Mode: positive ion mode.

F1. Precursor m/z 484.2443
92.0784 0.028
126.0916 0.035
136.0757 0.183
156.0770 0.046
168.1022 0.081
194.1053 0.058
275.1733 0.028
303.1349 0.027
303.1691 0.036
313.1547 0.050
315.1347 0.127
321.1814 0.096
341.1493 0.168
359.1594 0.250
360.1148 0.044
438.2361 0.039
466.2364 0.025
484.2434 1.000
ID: Composition C26H34N3O6+; not identified further. Estimated probability 0.92. Retention time: 628 s.
Peak assignments: 126.0916 = C7H12NO+; 136.0757 = C8H10NO+; 156.0770 = C6H10N3O2+; 168.1022 = C9H14NO2+; 194.1053 = C10H14N2O2+•; 303.1349 = C16H19N2O4+; 303.1691 = C17H23N2O3+; 313.1547 = C18H21N2O3+; 315.1347 = C17H19N2O4+; 321.1814 = C17H25N2O4+; 341.1493 = C19H21N2O4+; 359.1594 = C19H23N2O5+; 484.2434 = C26H34N3O6+ (precursor)

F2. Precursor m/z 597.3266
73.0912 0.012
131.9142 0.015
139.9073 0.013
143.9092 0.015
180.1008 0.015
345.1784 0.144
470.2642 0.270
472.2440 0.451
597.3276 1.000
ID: No annotation. Retention time: 628 s.

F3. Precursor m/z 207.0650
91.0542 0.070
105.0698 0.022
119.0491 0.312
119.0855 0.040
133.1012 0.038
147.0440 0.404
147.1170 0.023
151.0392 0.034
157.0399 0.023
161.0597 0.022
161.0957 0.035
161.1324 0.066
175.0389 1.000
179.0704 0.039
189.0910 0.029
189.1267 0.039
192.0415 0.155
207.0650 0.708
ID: Sinapic acid, C11H12O5, [M+H-H2O]+, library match (level 2). SMILES COc1cc(C=CC(=O)O)cc(OC)c1O. (Cinnamic acids and derivatives). Retention time: 629 s.
Peak assignments: 91.0542 = C7H7+ benzyl/tropylium; 119.0491 = C8H7O+ (loss of C3H4O3); 147.0440 = C9H7O2+ coumaroyl acylium; 175.0389 = C10H7O3+ (loss of CH4O); 179.0704 = C10H11O3+ (loss of CO); 192.0415 = C10H8O4+•; 207.0650 = C11H11O4+ (precursor)

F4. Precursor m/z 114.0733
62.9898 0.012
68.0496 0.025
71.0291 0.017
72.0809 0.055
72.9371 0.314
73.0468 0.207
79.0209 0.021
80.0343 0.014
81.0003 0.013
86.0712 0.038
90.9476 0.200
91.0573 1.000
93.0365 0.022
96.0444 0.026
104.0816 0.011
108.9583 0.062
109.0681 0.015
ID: Unassigned. Retention time: 630 s.

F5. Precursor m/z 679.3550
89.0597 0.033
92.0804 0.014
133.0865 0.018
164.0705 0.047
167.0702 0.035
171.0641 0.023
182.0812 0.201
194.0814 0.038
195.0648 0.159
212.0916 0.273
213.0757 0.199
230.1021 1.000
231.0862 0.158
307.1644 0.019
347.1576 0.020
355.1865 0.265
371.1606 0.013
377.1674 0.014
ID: Not annotated. Retention time: 631 s.

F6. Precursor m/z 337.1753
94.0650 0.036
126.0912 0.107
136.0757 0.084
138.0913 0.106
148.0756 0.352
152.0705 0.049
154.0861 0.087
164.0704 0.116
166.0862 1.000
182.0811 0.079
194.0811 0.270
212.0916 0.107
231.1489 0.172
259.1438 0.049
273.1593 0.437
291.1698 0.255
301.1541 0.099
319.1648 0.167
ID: C17H25N2O5+; most likely C17H24N2O5 as [M+H]+. No structure assigned. Estimated probability 0.84. Retention time: 631 s.
Peak assignments: 126.0912 = C7H12NO+; 136.0757 = C8H10NO+; 138.0913 = C8H12NO+; 148.0756 = C9H10NO+; 152.0705 = C8H10NO2+; 154.0861 = C8H12NO2+; 164.0704 = C9H10NO2+; 166.0862 = C9H12NO2+; 182.0811 = C9H12NO3+; 194.0811 = C10H12NO3+; 212.0916 = C10H14NO4+; 231.1489 = C14H19N2O+; 259.1438 = C15H19N2O2+ (loss of C2H6O3); 273.1593 = C16H21N2O2+ (loss of CH2O2 + H2O); 291.1698 = C16H23N2O3+ (loss of CH2O2); 301.1541 = C17H21N2O3+ (loss of 2 H2O); 319.1648 = C17H23N2O4+ (loss of H2O)

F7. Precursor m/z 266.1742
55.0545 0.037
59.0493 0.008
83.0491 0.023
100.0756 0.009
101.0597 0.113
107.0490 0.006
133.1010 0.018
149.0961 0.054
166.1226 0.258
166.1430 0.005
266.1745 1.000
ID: Composition C15H24NO3+; not identified further. Estimated probability 0.98. Retention time: 632 s.
Peak assignments: 55.0545 = C4H7+; 83.0491 = C5H7O+; 101.0597 = C5H9O2+; 133.1010 = C10H13+; 149.0961 = C10H13O+; 166.1226 = C10H16NO+; 266.1745 = C15H24NO3+ (precursor)

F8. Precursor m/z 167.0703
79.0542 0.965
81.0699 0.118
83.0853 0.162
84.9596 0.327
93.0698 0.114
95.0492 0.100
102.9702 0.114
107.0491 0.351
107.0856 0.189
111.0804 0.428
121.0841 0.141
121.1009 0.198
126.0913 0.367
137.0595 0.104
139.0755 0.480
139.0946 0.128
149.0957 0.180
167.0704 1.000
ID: Composition C9H11O3+; not identified further. Estimated probability 1.00. Retention time: 632 s.
Peak assignments: 79.0542 = C6H7+ (loss of C3H4O3); 81.0699 = C6H9+ (loss of C3H2O3); 83.0853 = C6H11+ (loss of C3O3); 93.0698 = C7H9+ (loss of C2H2O3); 95.0492 = C6H7O+ (loss of C3H4O2); 107.0491 = C7H7O+ (loss of C2H4O2); 111.0804 = C7H11O+ (loss of C2O2); 137.0595 = C8H9O2+ (loss of CH2O); 139.0755 = C8H11O2+ (loss of CO); 167.0704 = C9H11O3+ (precursor)

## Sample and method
Sample origin: Homo sapiens
Material: stool
Extract: lyophilized
Method: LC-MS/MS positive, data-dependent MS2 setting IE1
Treatment: vegan diet
Study: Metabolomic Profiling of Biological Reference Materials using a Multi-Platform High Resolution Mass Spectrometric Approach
